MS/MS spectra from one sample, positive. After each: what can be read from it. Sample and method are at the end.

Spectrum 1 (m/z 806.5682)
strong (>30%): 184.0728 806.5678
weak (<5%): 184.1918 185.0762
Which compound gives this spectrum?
PC 38:6, C46H80NO8P, [M+H]+; phosphatidylcholine by its class-specific fragments. Observed at 1.4 min.

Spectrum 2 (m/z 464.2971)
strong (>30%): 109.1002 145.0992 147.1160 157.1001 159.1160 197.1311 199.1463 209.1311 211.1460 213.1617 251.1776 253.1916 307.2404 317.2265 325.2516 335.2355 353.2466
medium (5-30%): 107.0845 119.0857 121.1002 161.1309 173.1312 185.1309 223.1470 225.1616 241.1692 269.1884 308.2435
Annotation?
Ion formula C26H42NO6+; adduct and structure open. Likely class: Steroids and steroid derivatives. Observed at 0.7 min.
Peak assignments: 353.2466 = C24H33O2+; 335.2355 = C24H31O+; 325.2516 = C23H33O+; 317.2265 = C24H29+; 307.2404 = C23H31+; 269.1884 = C19H25O+; 251.1776 = C19H23+; 223.1470 = C17H19+; 209.1311 = C16H17+; 199.1463 = C15H19+; 197.1311 = C15H17+; 185.1309 = C14H17+; 173.1312 = C13H17+; 159.1160 = C12H15+; 157.1001 = C12H13+; 147.1160 = C11H15+; 121.1002 = C9H13+; 119.0857 = C9H11+; 109.1002 = C8H13+; 107.0845 = C8H11+

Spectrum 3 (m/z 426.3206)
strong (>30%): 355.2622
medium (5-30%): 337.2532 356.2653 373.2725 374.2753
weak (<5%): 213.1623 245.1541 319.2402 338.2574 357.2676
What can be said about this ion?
Putatively cholic acid (C24H40O5, [M+NH4]+): C12CC(O)C3(C)C(C(C)CCC(=O)O)CCC3C1C(O)CC1CC(O)CCC12C. Observed at 1.7 min.
Peak assignments: 355.2622 = C24H35O2+ (loss of H9NO3); 337.2532 = C24H33O+ (loss of H11NO4); 213.1623 = C16H21+

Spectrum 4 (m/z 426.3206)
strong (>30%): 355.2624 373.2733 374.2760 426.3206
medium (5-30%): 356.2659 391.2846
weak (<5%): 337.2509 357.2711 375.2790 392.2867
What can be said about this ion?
cholic acid, CC(CCC(=O)O)C1CCC2C3C(O)CC4CC(O)CCC4(C)C3CC(O)C12C or a close isomer (C24H40O5, [M+NH4]+). Likely class: Steroids and steroid derivatives. Observed at 1.7 min.
Peak assignments: 426.3206 = C24H44NO5+ precursor; 391.2846 = C24H39O4+ (loss of H2O + NH3); 373.2733 = C24H37O3+ (loss of 2 H2O + NH3); 355.2624 = C24H35O2+ (loss of H9NO3); 337.2509 = C24H33O+ (loss of H11NO4)
Ranked candidates for C24H40O5 [M+NH4]+: 0.36 cholic acid, CC(CCC(=O)O)C1CCC2C3C(O)CC4CC(O)CCC4(C)C3CC(O)C12C; 0.16 Muricholic acid, CC(CCC(=O)O)C1CCC2C3C(O)C(O)C4CC(O)CCC4(C)C3CCC12C; 0.05 1,3,12-Trihydroxycholan-24-oic acid, CC(CCC(=O)O)C1CCC2C3CCC4CC(O)CC(O)C4(C)C3CC(O)C12C; 0.04 avicholic acid, CC(CCC(=O)O)C1C(O)CC2C3C(O)CC4CC(O)CCC4(C)C3CCC21C; 0.04 6a,12a-Dihydroxylithocholic acid, CC(CCC(=O)O)C1CCC2C3CC(O)C4CC(O)CCC4(C)C3CC(O)C12C; 0.35 other

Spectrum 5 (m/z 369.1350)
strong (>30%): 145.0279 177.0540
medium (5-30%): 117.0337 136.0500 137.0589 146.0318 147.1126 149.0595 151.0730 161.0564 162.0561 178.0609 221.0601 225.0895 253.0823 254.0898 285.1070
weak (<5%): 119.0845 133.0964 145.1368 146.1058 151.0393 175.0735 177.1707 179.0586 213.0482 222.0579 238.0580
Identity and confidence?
C21H20O6, seen as [M+H]+. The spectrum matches curcumin, COc1cc(C=CC(=O)CC(=O)C=Cc2ccc(O)c(OC)c2)ccc1O (MSI level 2). Observed at 3.3 min.
Peak assignments: 225.0895 = C15H13O2+; 221.0601 = C15H9O2+; 178.0609 = C10H10O3+•; 177.0540 = C10H9O3+ feruloyl acylium; 149.0595 = C9H9O2+ (*C=Cc1ccc(O)c(OC)c1); 145.0279 = C9H5O2+; 137.0589 = C8H9O2+; 117.0337 = C8H5O+

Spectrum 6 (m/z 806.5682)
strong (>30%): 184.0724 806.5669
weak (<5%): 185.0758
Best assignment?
phosphatidylcholine; PC 38:6; C46H80NO8P; [M+H]+. Observed at 1.5 min.

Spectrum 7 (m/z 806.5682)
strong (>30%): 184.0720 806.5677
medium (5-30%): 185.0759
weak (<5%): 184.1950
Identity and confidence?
PC 38:6, C46H80NO8P, [M+H]+; phosphatidylcholine by its class-specific fragments. Only the total of carbons and double bonds is known. Observed at 4.6 min.

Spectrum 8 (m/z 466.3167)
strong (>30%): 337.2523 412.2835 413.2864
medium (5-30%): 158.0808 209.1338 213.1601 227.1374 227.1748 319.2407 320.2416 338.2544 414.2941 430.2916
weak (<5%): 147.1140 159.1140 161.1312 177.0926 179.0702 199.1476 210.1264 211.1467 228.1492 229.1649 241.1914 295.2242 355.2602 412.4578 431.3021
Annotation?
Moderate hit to glycocholic acid, CC(CCC(=O)NCC(=O)O)C1CCC2C3C(O)CC4CC(O)CCC4(C)C3CC(O)C12C; C26H43NO6 as [M+H]+. The formula is firmer than the structure. (Steroids and steroid derivatives). Observed at 0.9 min.
Peak assignments: 430.2916 = C26H40NO4+ (loss of 2 H2O); 412.2835 = C26H38NO3+ (loss of 3 H2O); 337.2523 = C24H33O+; 319.2407 = C24H31+; 211.1467 = C16H19+; 199.1476 = C15H19+; 158.0808 = C7H12NO3+

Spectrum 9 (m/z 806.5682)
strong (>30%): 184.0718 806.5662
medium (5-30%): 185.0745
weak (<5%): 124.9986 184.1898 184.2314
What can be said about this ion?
phosphatidylcholine; PC 38:6; C46H80NO8P; [M+H]+. Only the total of carbons and double bonds is known. Observed at 4.2 min.

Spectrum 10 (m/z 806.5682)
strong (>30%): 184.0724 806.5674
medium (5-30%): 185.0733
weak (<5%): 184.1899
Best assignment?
Level 3: PC 38:6 | C46H80NO8P | [M+H]+. Sum composition; the individual chains are not resolved. Observed at 2.9 min.

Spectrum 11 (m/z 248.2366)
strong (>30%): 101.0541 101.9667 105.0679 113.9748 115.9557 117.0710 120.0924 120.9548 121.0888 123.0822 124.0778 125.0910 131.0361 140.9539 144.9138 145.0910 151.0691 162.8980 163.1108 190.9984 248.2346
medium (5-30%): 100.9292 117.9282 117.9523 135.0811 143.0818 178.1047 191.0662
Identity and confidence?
Unknown. Observed at 3.1 min.

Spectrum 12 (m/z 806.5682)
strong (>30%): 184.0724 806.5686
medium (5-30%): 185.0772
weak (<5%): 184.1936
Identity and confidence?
Fragments are those of a phosphatidylcholine. Mass fits PC 38:6, C46H80NO8P, as [M+H]+. Only the total of carbons and double bonds is known. Observed at 4.5 min.

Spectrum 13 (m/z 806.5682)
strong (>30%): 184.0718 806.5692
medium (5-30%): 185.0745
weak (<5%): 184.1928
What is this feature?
phosphatidylcholine; PC 38:6; C46H80NO8P; [M+H]+. Sum composition; the individual chains are not resolved. Observed at 3.2 min.

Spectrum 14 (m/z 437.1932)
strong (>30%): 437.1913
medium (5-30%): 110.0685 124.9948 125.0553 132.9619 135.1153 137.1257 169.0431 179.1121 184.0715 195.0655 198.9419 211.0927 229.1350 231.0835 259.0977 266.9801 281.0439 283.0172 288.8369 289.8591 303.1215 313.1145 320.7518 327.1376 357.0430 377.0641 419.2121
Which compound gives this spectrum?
Unassigned. Observed at 5.6 min.

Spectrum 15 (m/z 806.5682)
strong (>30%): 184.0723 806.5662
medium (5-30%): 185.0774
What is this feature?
Likely formula C46H80NO8P ([M+H]+, ion C46H81NO8P+). Observed at 3.3 min.

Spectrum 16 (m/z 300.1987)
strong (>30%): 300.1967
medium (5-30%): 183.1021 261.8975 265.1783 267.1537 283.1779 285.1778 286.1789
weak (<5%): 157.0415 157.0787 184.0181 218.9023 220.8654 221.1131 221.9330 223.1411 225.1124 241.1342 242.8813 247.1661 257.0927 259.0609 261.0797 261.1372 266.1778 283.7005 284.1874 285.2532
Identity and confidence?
Not annotated. Observed at 1.4 min.

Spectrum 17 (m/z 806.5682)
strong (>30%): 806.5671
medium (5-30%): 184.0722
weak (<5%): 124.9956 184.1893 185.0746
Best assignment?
Likely formula C46H80NO8P ([M+H]+, ion C46H81NO8P+). Likely class: Glycerophospholipids. Observed at 3.3 min.

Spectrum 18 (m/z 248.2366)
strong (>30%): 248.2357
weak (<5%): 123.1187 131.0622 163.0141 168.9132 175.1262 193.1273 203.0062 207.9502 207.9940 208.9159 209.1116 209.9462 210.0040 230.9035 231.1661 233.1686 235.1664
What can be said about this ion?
Unassigned. Observed at 3.1 min.

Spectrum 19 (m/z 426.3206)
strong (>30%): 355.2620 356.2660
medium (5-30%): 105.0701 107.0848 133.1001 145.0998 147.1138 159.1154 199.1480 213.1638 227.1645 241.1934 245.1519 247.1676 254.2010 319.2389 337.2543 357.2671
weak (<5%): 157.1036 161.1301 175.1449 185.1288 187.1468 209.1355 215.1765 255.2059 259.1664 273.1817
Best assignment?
cholic acid, CC(CCC(=O)O)C1CCC2C3C(O)CC4CC(O)CCC4(C)C3CC(O)C12C or a close isomer (C24H40O5, [M+NH4]+). Likely class: Steroids and steroid derivatives. Observed at 1.7 min.
Peak assignments: 355.2620 = C24H35O2+ (loss of H9NO3); 227.1645 = C13H23O3+; 213.1638 = C16H21+; 199.1480 = C15H19+; 187.1468 = C14H19+; 145.0998 = C11H13+; 133.1001 = C10H13+; 107.0848 = C8H11+; 105.0701 = C8H9+
Ranked candidates for C24H40O5 [M+NH4]+: 0.44 cholic acid, CC(CCC(=O)O)C1CCC2C3C(O)CC4CC(O)CCC4(C)C3CC(O)C12C; 0.10 Muricholic acid, CC(CCC(=O)O)C1CCC2C3C(O)C(O)C4CC(O)CCC4(C)C3CCC12C; 0.07 CC(CCC(=O)O)C1C(O)CC2C3C(O)CC4CCCCC4(C)C3CC(O)C21C; 0.05 CC(CCC(=O)O)C1CC(O)C2C3CCC4CC(O)CCC4(C)C3C(O)CC12C; 0.04 1,3,12-Trihydroxycholan-24-oic acid, CC(CCC(=O)O)C1CCC2C3CCC4CC(O)CC(O)C4(C)C3CC(O)C12C; 0.30 other

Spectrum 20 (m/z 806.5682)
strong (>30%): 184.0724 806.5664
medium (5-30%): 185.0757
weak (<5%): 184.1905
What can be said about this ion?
Fragments are those of a phosphatidylcholine. Mass fits PC 38:6, C46H80NO8P, as [M+H]+. Observed at 2.8 min.

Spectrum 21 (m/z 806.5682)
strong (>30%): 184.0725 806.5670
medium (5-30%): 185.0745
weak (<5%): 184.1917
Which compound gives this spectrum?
PC 38:6, C46H80NO8P, [M+H]+; phosphatidylcholine by its class-specific fragments. Observed at 1.1 min.

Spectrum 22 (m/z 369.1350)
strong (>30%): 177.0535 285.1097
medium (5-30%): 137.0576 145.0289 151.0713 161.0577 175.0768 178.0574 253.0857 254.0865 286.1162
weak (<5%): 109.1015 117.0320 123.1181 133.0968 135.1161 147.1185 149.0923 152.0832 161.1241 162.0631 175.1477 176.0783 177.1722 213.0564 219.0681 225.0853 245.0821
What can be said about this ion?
curcumin, C21H20O6, [M+H]+, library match (level 2). SMILES COc1cc(C=CC(=O)CC(=O)C=Cc2ccc(O)c(OC)c2)ccc1O The isomer COc1cc(C=CC(=O)C=C(O)C=Cc2ccc(O)c(OC)c2)ccc1O fits about as well. Observed at 3.3 min.
Peak assignments: 285.1097 = C17H17O4+ (loss of C4H4O2); 253.0857 = C16H13O3+; 177.0535 = C10H9O3+; 145.0289 = C9H5O2+

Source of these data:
Organism: Homo sapiens
MS platform: 6520 Quadrupole Time-of-Flight LC/MS
Study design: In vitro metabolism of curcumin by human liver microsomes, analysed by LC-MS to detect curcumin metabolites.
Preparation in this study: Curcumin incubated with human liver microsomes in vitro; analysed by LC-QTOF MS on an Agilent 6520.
Setting: in vitro incubation
Treatment: curcumin
Material: human liver microsomes
Title: curcumin metabolite by human liver microsomes in vitro
